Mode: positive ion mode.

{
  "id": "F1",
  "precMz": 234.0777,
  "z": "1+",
  "ions": [[112.073, 161, "C4H11NNaO+"], [144.993, 631, "C3H6NaO3S+ (C4H11NO lost)"], [216.087, 13], [234.077, 1000, "C7H17NNaO4S+ precursor"]]
}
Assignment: Likely formula C7H17NO4S ([M+Na]+, ion C7H17NNaO4S+). RT 15.3 min.
Candidates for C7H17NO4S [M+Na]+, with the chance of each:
- C[N+](C)(CCO)CCCS(=O)(=O)[O-] 0.54
- something else 0.46

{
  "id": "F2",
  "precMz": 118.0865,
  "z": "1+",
  "ions": [[43.018, 35], [45.033, 39], [58.065, 954, "C3H8N+ (C2H4O2 lost)"], [59.073, 1000], [87.043, 27], [118.086, 333, "C5H12NO2+ precursor"]]
}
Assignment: Composition C5H12NO2+; not identified further. RT 15.4 min.

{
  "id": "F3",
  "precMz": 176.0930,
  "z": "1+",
  "ions": [[41.038, 495, "C3H5+"], [42.033, 166, "C2H4N+"], [43.017, 706, "C2H3O+"], [43.053, 196, "C3H7+"], [44.048, 23], [44.997, 26], [45.033, 1000, "C2H5O+"], [56.049, 117, "C3H6N+"], [58.066, 93, "C3H8N+"], [59.072, 85], [68.049, 164, "C4H6N+"], [69.033, 390, "C4H5O+"], [69.069, 22], [70.065, 793, "C4H8N+"], [71.068, 50], [85.081, 22], [86.059, 68, "C4H8NO+ (C3H6O3 lost)"], [87.045, 202, "C4H7O2+ (C3H7NO2 lost)"], [98.060, 46, "C5H8NO+ (C2H6O3 lost)"], [106.903, 32], [114.053, 22], [118.084, 22]]
}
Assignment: Likely formula C7H13NO4 ([M+H]+, ion C7H14NO4+). RT 15.4 min.
Candidates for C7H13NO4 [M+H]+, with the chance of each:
- Spermidic acid, O=C(O)CCCNCCC(=O)O 0.22
- 4-[(2-methoxyacetyl)amino]butanoic acid, COCC(=O)NCCCC(=O)O 0.03
- something else 0.75

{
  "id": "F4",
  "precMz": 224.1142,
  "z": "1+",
  "ions": [[58.065, 35], [60.080, 26], [62.060, 27, "C2H8NO+"], [74.060, 72, "C3H8NO+"], [86.060, 74, "C4H8NO+"], [93.071, 20], [97.029, 24, "C5H5O2+"], [98.061, 24], [121.065, 29], [128.070, 24, "C6H10NO2+ (C2H8O4 lost)"], [158.082, 74], [165.054, 90], [170.081, 37, "C8H12NO3+ (3 H2O lost)"], [188.092, 285, "C8H14NO4+ (2 H2O lost)"], [206.102, 1000, "C8H16NO5+ (H2O lost)"]]
}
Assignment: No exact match. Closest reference: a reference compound, O=CC(NCC(O)CO)C(O)C(O)C(O)CO ([M+H]+ 254.1234), shifted by -30.0106 (-CH2O). (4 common, 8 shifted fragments) So [M+H]+ of C8H17NO6. Treat the relationship as a lead only. RT 15.5 min.

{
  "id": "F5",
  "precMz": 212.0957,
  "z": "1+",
  "ions": [[41.038, 131, "C3H5+"], [45.033, 44, "C2H5O+"], [46.065, 55, "C2H8N+"], [58.065, 109, "C3H8N+"], [59.049, 118, "C3H7O+"], [72.080, 267, "C4H10N+"], [88.075, 39, "C4H10NO+"], [90.091, 413, "C4H12NO+"], [123.011, 402, "C3H7O3S+ (C4H11NO lost)"], [130.122, 10], [166.053, 14], [168.069, 181, "C5H14NO3S+ (C2H4O lost)"], [212.095, 1000, "C7H18NO4S+ precursor"]]
}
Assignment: Composition C7H18NO4S+; not identified further. RT 15.5 min.

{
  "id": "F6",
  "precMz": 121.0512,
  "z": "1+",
  "ions": [[40.018, 450, "C2H2N+ (C3H3N3 lost)"], [43.028, 35], [52.018, 169, "C3H2N+ (C2H3N3 lost)"], [67.029, 1000, "C3H3N2+ (C2H2N2 lost)"], [77.013, 21], [94.040, 263, "C4H4N3+ (HCN lost)"]]
}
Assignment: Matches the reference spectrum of Purine. Formula C5H4N4, ion [M+H]+, structure c1ncc2nc[nH]c2n1. Regioisomers cannot be ruled out by MS2. RT 15.6 min.

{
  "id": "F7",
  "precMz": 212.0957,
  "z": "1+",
  "ions": [[41.038, 111, "C3H5+"], [44.049, 9], [45.033, 39, "C2H5O+"], [46.065, 50, "C2H8N+"], [58.065, 112, "C3H8N+"], [59.049, 96, "C3H7O+"], [72.080, 260, "C4H10N+"], [86.096, 13], [88.076, 36, "C4H10NO+"], [90.091, 361, "C4H12NO+"], [123.011, 397, "C3H7O3S+ (C4H11NO lost)"], [130.122, 13], [166.053, 15], [168.069, 179, "C5H14NO3S+ (C2H4O lost)"], [212.095, 1000, "C7H18NO4S+ precursor"]]
}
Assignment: Composition C7H18NO4S+; not identified further. Likely class: Organic sulfonic acids and derivatives. RT 15.6 min.

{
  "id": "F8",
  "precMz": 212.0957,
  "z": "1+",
  "ions": [[41.038, 414, "C3H5+"], [42.033, 35], [44.049, 126, "C2H6N+"], [45.033, 147, "C2H5O+"], [46.065, 74, "C2H8N+"], [57.057, 20], [58.065, 1000, "C3H8N+"], [59.049, 77, "C3H7O+"], [70.065, 45, "C4H8N+"], [72.080, 208, "C4H10N+"], [88.075, 118, "C4H10NO+"], [123.011, 50, "C3H7O3S+ (C4H11NO lost)"]]
}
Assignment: Composition C7H18NO4S+; not identified further. RT 15.6 min.

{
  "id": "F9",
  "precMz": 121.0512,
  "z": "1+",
  "ions": [[40.018, 399, "C2H2N+ (C3H3N3 lost)"], [43.029, 45], [52.018, 198, "C3H2N+ (C2H3N3 lost)"], [67.029, 1000, "C3H3N2+ (C2H2N2 lost)"], [77.013, 22], [94.040, 234, "C4H4N3+ (HCN lost)"], [121.051, 42, "C5H5N4+ precursor"]]
}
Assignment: C5H4N4, seen as [M+H]+. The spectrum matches Purine, c12ncncc1nc[nH]2 (MSI level 2). RT 15.6 min.

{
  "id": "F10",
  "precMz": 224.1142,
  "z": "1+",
  "ions": [[62.060, 37, "C2H8NO+"], [74.060, 77, "C3H8NO+"], [86.060, 91, "C4H8NO+"], [97.028, 26, "C5H5O2+"], [128.070, 37, "C6H10NO2+ (C2H8O4 lost)"], [158.081, 76, "C7H12NO3+ (CH6O3 lost)"], [165.054, 46], [170.081, 33, "C8H12NO3+ (3 H2O lost)"], [188.092, 326, "C8H14NO4+ (2 H2O lost)"], [206.103, 1000, "C8H16NO5+ (H2O lost)"]]
}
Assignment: Level 3: related to the [M+H]+ ion of a known compound, O=CC(NCC(O)CO)C(O)C(O)C(O)CO, with -CH2O (-30.0106 Da). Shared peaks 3, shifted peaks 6. Ion C8H18NO6+, neutral C8H17NO6. The link is tentative. RT 15.6 min.

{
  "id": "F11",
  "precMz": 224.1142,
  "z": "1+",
  "ions": [[44.049, 206, "C2H6N+"], [45.033, 78, "C2H5O+"], [56.049, 129, "C3H6N+"], [58.065, 71, "C3H8N+"], [62.060, 259, "C2H8NO+"], [72.044, 102, "C3H6NO+"], [73.028, 61, "C3H5O2+"], [74.060, 1000, "C3H8NO+"], [79.054, 86, "C6H7+"], [85.028, 77, "C4H5O2+"], [86.060, 869, "C4H8NO+"], [93.070, 332, "C7H9+"], [97.028, 233, "C5H5O2+"], [98.060, 116, "C5H8NO+"], [99.044, 81, "C5H7O2+"], [100.075, 60, "C5H10NO+"], [103.038, 59, "C4H7O3+"], [116.071, 59, "C5H10NO2+"], [121.065, 125], [126.054, 111, "C6H8NO2+ (C2H10O4 lost)"], [127.039, 69, "C6H7O3+ (C2H11NO3 lost)"], [128.070, 165, "C6H10NO2+ (C2H8O4 lost)"], [140.071, 337, "C7H10NO2+ (CH8O4 lost)"], [158.081, 177, "C7H12NO3+ (CH6O3 lost)"], [165.055, 89], [170.081, 99, "C8H12NO3+ (3 H2O lost)"], [188.092, 578, "C8H14NO4+ (2 H2O lost)"], [206.103, 597, "C8H16NO5+ (H2O lost)"]]
}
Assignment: Likely formula C8H17NO6 ([M+H]+, ion C8H18NO6+). RT 15.6 min.

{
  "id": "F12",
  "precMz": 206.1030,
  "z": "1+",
  "ions": [[43.018, 59, "C2H3O+"], [44.049, 309, "C2H6N+"], [45.033, 134, "C2H5O+"], [56.049, 296, "C3H6N+"], [58.064, 179, "C3H8N+"], [62.060, 135, "C2H8NO+"], [69.034, 110, "C4H5O+"], [71.048, 55], [72.044, 134, "C3H6NO+"], [72.081, 52, "C4H10N+"], [73.028, 76, "C3H5O2+"], [74.059, 1000, "C3H8NO+"], [82.065, 49, "C5H8N+"], [85.027, 91, "C4H5O2+"], [86.060, 627, "C4H8NO+"], [87.045, 72], [97.028, 152, "C5H5O2+"], [98.060, 67, "C5H8NO+"], [100.075, 50, "C5H10NO+"], [116.071, 132, "C5H10NO2+ (C3H6O3 lost)"], [124.077, 45], [126.054, 90, "C6H8NO2+ (C2H8O3 lost)"], [128.069, 71], [140.070, 289, "C7H10NO2+ (CH6O3 lost)"], [142.084, 47], [152.070, 86, "C8H10NO2+ (3 H2O lost)"], [188.091, 176, "C8H14NO4+ (H2O lost)"], [206.102, 85, "C8H16NO5+ precursor"]]
}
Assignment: Composition C8H16NO5+; not identified further. RT 15.9 min.
Candidates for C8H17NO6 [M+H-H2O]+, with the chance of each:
- O=CC(NCCO)C(O)C(O)C(O)CO (in silico) 0.11
- O=C(CNCCO)C(O)C(O)C(O)CO (in silico) 0.04
- something else 0.85

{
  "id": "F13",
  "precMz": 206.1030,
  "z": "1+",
  "ions": [[41.038, 74, "C3H5+"], [43.017, 166, "C2H3O+"], [43.053, 51], [44.021, 71], [44.049, 481, "C2H6N+"], [45.033, 416, "C2H5O+"], [53.037, 78], [55.016, 136], [55.056, 64], [56.049, 1000, "C3H6N+"], [57.033, 133, "C3H5O+"], [58.029, 71, "C2H4NO+"], [58.065, 184, "C3H8N+"], [61.030, 83], [68.050, 72, "C4H6N+"], [69.034, 149, "C4H5O+"], [70.066, 93, "C4H8N+"], [72.044, 192, "C3H6NO+"], [72.080, 53, "C4H10N+"], [74.060, 251, "C3H8NO+"], [80.051, 61], [84.042, 51], [86.060, 67, "C4H8NO+"], [96.045, 51, "C5H6NO+"], [98.060, 54, "C5H8NO+"], [114.055, 52, "C5H8NO2+ (C3H8O3 lost)"], [116.067, 54], [126.053, 55]]
}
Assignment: Composition C8H16NO5+; not identified further. RT 15.9 min.
Candidates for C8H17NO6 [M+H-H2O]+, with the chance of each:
- O=CC(NCCO)C(O)C(O)C(O)CO (in silico) 0.09
- O=C(CNCCO)C(O)C(O)C(O)CO (in silico) 0.05
- something else 0.86

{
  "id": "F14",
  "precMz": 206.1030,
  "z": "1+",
  "ions": [[44.049, 62, "C2H6N+"], [56.049, 14], [58.066, 15], [61.027, 14], [62.060, 98, "C2H8NO+"], [72.043, 10], [73.030, 14], [74.060, 338, "C3H8NO+"], [85.028, 11], [86.060, 279, "C4H8NO+"], [97.028, 48, "C5H5O2+"], [98.060, 19, "C5H8NO+"], [100.037, 13], [102.053, 12], [103.036, 27], [116.071, 30, "C5H10NO2+ (C3H6O3 lost)"], [126.054, 52, "C6H8NO2+ (C2H8O3 lost)"], [127.039, 26, "C6H7O3+ (C2H9NO2 lost)"], [128.070, 85, "C6H10NO2+ (C2H6O3 lost)"], [129.054, 20, "C6H9O3+ (C2H7NO2 lost)"], [140.070, 95, "C7H10NO2+ (CH6O3 lost)"], [142.086, 22, "C7H12NO2+ (CH2O2 + H2O lost)"], [152.069, 11], [158.081, 124, "C7H12NO3+ (CH4O2 lost)"], [160.096, 16], [170.080, 65], [188.091, 480, "C8H14NO4+ (H2O lost)"], [206.102, 1000, "C8H16NO5+ precursor"]]
}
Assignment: Composition C8H16NO5+; not identified further. RT 15.9 min.

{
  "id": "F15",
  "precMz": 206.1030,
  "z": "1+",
  "ions": [[44.049, 494, "C2H6N+"], [45.033, 150, "C2H5O+"], [56.049, 597, "C3H6N+"], [57.033, 183, "C3H5O+"], [58.065, 109, "C3H8N+"], [61.028, 188], [62.060, 247, "C2H8NO+"], [69.033, 96, "C4H5O+"], [73.027, 71], [74.060, 1000, "C3H8NO+"], [81.034, 97, "C5H5O+"], [85.028, 105, "C4H5O2+"], [86.060, 886, "C4H8NO+"], [97.028, 252, "C5H5O2+"], [98.060, 168, "C5H8NO+"], [100.075, 123, "C5H10NO+"], [103.038, 98], [112.038, 75], [116.069, 91], [126.054, 149, "C6H8NO2+ (C2H8O3 lost)"], [127.038, 107, "C6H7O3+ (C2H9NO2 lost)"], [128.071, 267, "C6H10NO2+ (C2H6O3 lost)"], [140.070, 325, "C7H10NO2+ (CH6O3 lost)"], [142.087, 68], [146.081, 111, "C6H12NO3+ (C2H4O2 lost)"], [170.081, 112, "C8H12NO3+ (2 H2O lost)"], [188.092, 393, "C8H14NO4+ (H2O lost)"], [206.102, 99, "C8H16NO5+ precursor"]]
}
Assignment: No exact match. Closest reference: N-Acetyl-D-Mannosamine, CC(=O)NC(C=O)C(O)C(O)C(O)CO ([M+H-H2O]+ 204.0866), shifted by +2.0157 (+H2). 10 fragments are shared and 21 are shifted. That gives C8H16NO5+. The link is tentative. RT 15.9 min.

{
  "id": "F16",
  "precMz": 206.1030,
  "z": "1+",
  "ions": [[41.039, 75, "C3H5+"], [43.017, 109], [44.049, 310, "C2H6N+"], [45.033, 479, "C2H5O+"], [45.058, 63], [53.038, 43, "C4H5+"], [55.017, 60, "C3H3O+"], [55.056, 37], [56.049, 1000, "C3H6N+"], [57.034, 140, "C3H5O+"], [58.028, 40, "C2H4NO+"], [58.064, 100, "C3H8N+"], [59.037, 31], [68.049, 64, "C4H6N+"], [69.033, 125, "C4H5O+"], [71.013, 41, "C3H3O2+"], [72.044, 108, "C3H6NO+"], [73.028, 77, "C3H5O2+"], [74.060, 277, "C3H8NO+"], [80.047, 91], [81.032, 33], [84.042, 40], [86.060, 78, "C4H8NO+"], [87.043, 38], [97.029, 64, "C5H5O2+"], [112.038, 31], [116.071, 30], [140.071, 35]]
}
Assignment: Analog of Miglitol (OCCN1CC(O)C(O)C(O)C1CO); mass difference -2.0157, -H2. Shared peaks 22, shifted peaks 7. Formula C8H15NO5, [M+H]+. Treat the relationship as a lead only. RT 15.9 min.

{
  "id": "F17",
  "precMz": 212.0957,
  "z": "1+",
  "ions": [[41.038, 133, "C3H5+"], [44.049, 9], [45.033, 32, "C2H5O+"], [46.065, 48, "C2H8N+"], [58.065, 126, "C3H8N+"], [59.049, 104, "C3H7O+"], [72.080, 235, "C4H10N+"], [86.096, 11], [88.075, 36, "C4H10NO+"], [90.091, 409, "C4H12NO+"], [123.011, 389, "C3H7O3S+ (C4H11NO lost)"], [130.123, 9], [166.054, 9], [168.069, 181, "C5H14NO3S+ (C2H4O lost)"], [212.095, 1000, "C7H18NO4S+ precursor"]]
}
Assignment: Composition C7H18NO4S+; not identified further. Likely class: Organic sulfonic acids and derivatives. RT 16.0 min.

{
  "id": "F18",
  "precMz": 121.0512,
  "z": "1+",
  "ions": [[40.018, 357, "C2H2N+ (C3H3N3 lost)"], [43.029, 42], [52.018, 210, "C3H2N+ (C2H3N3 lost)"], [67.029, 1000, "C3H3N2+ (C2H2N2 lost)"], [77.013, 27], [94.040, 243, "C4H4N3+ (HCN lost)"], [121.051, 45, "C5H5N4+ precursor"]]
}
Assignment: Level 2: Purine | C5H4N4 | [M+H]+ | c1ncc2nc[nH]c2n1 A positional isomer or stereoisomer could give the same spectrum. RT 16.1 min.

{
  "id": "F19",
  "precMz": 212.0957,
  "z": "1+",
  "ions": [[41.038, 139, "C3H5+"], [45.033, 36, "C2H5O+"], [46.065, 44, "C2H8N+"], [58.065, 111, "C3H8N+"], [59.049, 95, "C3H7O+"], [72.081, 264, "C4H10N+"], [86.096, 9], [88.076, 35, "C4H10NO+"], [90.091, 378, "C4H12NO+"], [123.011, 399, "C3H7O3S+ (C4H11NO lost)"], [130.123, 10], [166.053, 12], [168.069, 181, "C5H14NO3S+ (C2H4O lost)"], [212.095, 1000, "C7H18NO4S+ precursor"]]
}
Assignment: Composition C7H18NO4S+; not identified further. RT 16.1 min.

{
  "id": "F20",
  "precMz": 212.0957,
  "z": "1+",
  "ions": [[41.038, 459, "C3H5+"], [42.034, 40], [44.049, 146, "C2H6N+"], [45.033, 151, "C2H5O+"], [46.065, 85, "C2H8N+"], [58.065, 1000, "C3H8N+"], [59.049, 69, "C3H7O+"], [70.065, 42, "C4H8N+"], [72.080, 201, "C4H10N+"], [88.075, 123, "C4H10NO+"], [123.011, 44, "C3H7O3S+ (C4H11NO lost)"]]
}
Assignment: Composition C7H18NO4S+; not identified further. RT 16.1 min.

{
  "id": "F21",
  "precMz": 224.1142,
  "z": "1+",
  "ions": [[62.060, 44, "C2H8NO+"], [74.060, 59, "C3H8NO+"], [86.060, 98, "C4H8NO+"], [97.028, 22, "C5H5O2+"], [128.071, 24, "C6H10NO2+ (C2H8O4 lost)"], [158.081, 71, "C7H12NO3+ (CH6O3 lost)"], [170.081, 22, "C8H12NO3+ (3 H2O lost)"], [188.092, 327, "C8H14NO4+ (2 H2O lost)"], [206.103, 1000, "C8H16NO5+ (H2O lost)"], [224.115, 169]]
}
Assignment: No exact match. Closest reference: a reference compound, O=CC(NCC(O)CO)C(O)C(O)C(O)CO ([M+H]+ 254.1234), shifted by -30.0106 (-CH2O). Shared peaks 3, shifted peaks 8. Ion C8H18NO6+, neutral C8H17NO6. The link is tentative. RT 16.1 min.

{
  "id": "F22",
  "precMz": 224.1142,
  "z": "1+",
  "ions": [[44.049, 205, "C2H6N+"], [45.033, 94], [56.049, 135], [58.065, 73], [62.060, 281, "C2H8NO+"], [69.033, 49, "C4H5O+"], [72.044, 73, "C3H6NO+"], [74.060, 1000, "C3H8NO+"], [81.034, 43, "C5H5O+"], [85.028, 102, "C4H5O2+"], [86.060, 800, "C4H8NO+"], [93.070, 60], [97.028, 243, "C5H5O2+"], [98.060, 105, "C5H8NO+"], [99.044, 83, "C5H7O2+"], [100.076, 67, "C5H10NO+"], [103.039, 80, "C4H7O3+"], [104.070, 76, "C4H10NO2+"], [116.070, 52, "C5H10NO2+"], [126.055, 134, "C6H8NO2+ (C2H10O4 lost)"], [127.039, 63, "C6H7O3+ (C2H11NO3 lost)"], [128.070, 206, "C6H10NO2+ (C2H8O4 lost)"], [140.071, 294, "C7H10NO2+ (CH8O4 lost)"], [142.087, 44], [158.081, 155, "C7H12NO3+ (CH6O3 lost)"], [170.081, 109, "C8H12NO3+ (3 H2O lost)"], [188.092, 591, "C8H14NO4+ (2 H2O lost)"], [206.102, 542, "C8H16NO5+ (H2O lost)"]]
}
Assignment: Level 3: related to the [M+H]+ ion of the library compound, CC(NC(C=O)C(O)C(O)C(O)CO)C(O)O, with -CH2O (-30.0106 Da). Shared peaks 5, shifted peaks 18. Ion C8H18NO6+, neutral C8H17NO6. The link is tentative. RT 16.1 min.

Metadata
Source: Mus musculus
MS platform: Agilent 6545 series quadrupole
Run details: mouse group: A; material: feces; time: day 9; strain: C57BL/6
Study: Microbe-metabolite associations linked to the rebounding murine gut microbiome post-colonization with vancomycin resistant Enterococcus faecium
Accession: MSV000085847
